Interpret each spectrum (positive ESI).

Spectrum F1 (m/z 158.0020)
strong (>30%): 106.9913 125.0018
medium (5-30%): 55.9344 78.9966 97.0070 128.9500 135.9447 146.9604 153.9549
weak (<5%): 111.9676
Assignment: Unknown. Retention 57 s.

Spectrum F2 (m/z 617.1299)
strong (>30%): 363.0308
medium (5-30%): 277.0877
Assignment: Unassigned. Retention 40 s.

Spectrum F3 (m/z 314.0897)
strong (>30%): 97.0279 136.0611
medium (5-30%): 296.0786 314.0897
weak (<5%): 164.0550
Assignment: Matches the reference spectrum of 5'-Deoxy-5'-(methylsulfinyl)adenosine. Formula C11H15N5O4S, ion [M+H]+, structure CS(=O)CC1OC(n2cnc3c(N)ncnc32)C(O)C1O. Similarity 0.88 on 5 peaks. Retention 42 s.
Peak assignments: 314.0897 = C11H16N5O4S+ (precursor) | 164.0550 = C6H6N5O+ | 136.0611 = C5H6N5+ protonated adenine | 97.0279 = C5H5O2+

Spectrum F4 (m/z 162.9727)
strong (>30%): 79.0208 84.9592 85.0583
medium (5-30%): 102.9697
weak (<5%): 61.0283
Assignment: Not annotated. Retention 43 s.

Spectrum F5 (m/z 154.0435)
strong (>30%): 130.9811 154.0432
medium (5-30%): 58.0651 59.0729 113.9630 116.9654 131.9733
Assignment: Not annotated. Retention 52 s.

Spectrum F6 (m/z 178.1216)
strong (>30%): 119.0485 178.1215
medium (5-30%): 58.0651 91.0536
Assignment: Composition C11H16NO+; not identified further. Likely class: Benzene and substituted derivatives. Retention 40 s.
Structure candidates for C11H16NO [M]+, most likely first: 0.18 (3-formylphenyl)methyl-trimethylazanium, C[N+](C)(C)Cc1cccc(C=O)c1 | 0.18 (2-formylphenyl)methyl-trimethylazanium, C[N+](C)(C)Cc1ccccc1C=O | 0.16 trimethyl(phenacyl)azanium, C[N+](C)(C)CC(=O)c1ccccc1 | 0.04 (4-formylphenyl)methyl-trimethylazanium, C[N+](C)(C)Cc1ccc(C=O)cc1 | 0.44 not listed
Peak assignments: 178.1215 = C11H16NO+ (precursor) | 119.0485 = C8H7O+ (C3H9N lost) | 91.0536 = C7H7+ (C4H9NO lost) | 58.0651 = C3H8N+

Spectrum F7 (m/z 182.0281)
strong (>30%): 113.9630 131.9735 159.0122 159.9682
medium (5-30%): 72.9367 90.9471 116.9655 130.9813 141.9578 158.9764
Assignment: Not annotated. Retention 51 s.

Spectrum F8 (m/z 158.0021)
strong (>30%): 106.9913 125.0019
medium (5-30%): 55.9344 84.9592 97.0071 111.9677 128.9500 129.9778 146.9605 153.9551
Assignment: No annotation. Retention 51 s.

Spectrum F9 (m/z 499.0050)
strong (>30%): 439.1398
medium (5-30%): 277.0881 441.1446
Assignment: Unknown. Retention 38 s.

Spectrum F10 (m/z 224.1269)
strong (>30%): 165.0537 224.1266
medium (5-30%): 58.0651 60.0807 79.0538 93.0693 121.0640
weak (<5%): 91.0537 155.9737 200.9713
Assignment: Composition C12H18NO3+; not identified further. Retention 60 s.
Peak assignments: 224.1266 = C12H18NO3+ (precursor) | 165.0537 = C9H9O3+ (C3H9N lost) | 121.0640 = C8H9O+ | 93.0693 = C7H9+ | 91.0537 = C7H7+ | 79.0538 = C6H7+ | 60.0807 = C3H10N+ | 58.0651 = C3H8N+

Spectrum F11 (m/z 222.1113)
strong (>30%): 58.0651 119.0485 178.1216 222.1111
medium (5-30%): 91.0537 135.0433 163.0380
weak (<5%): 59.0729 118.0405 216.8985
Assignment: Composition C12H16NO3+; not identified further. Retention 52 s.
Structure candidates for C12H16NO3 [M]+, most likely first: 0.09 C[N+](C)(C)CC(=O)c1ccc(C(=O)O)cc1 (in silico) | 0.07 C[N+](C)(C)C(C(=O)O)C(=O)c1ccccc1 (in silico) | 0.84 not listed
Peak assignments: 222.1111 = C12H16NO3+ (precursor) | 178.1216 = C11H16NO+ (CO2 lost) | 163.0380 = C9H7O3+ (C3H9N lost) | 135.0433 = C8H7O2+ (C4H9NO lost) | 119.0485 = C8H7O+ | 91.0537 = C7H7+ | 58.0651 = C3H8N+

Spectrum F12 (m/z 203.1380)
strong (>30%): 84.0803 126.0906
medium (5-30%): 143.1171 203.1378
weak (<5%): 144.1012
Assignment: Composition C9H19N2O3+; not identified further. Retention 59 s.
Peak assignments: 203.1378 = C9H19N2O3+ (precursor) | 144.1012 = C7H14NO2+ (C2H5NO lost) | 143.1171 = C7H15N2O+ (C2H4O2 lost) | 126.0906 = C7H12NO+ (C2H7NO2 lost) | 84.0803 = C5H10N+

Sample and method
Listed for the study as a whole: environmental samples, Synechococcus
Mass spectrometer: Q Exactive Plus
Preparation in this study: Solid-phase extraction (PPL) of marine DOM; reversed-phase LC-MS/MS, positive mode, Q Exactive Plus.
Method: positive mode MS2, Q Exactive Plus
Material: algal extract
Study: DOM Inter-Laboratory-LCMS-2021-Lab030
Repository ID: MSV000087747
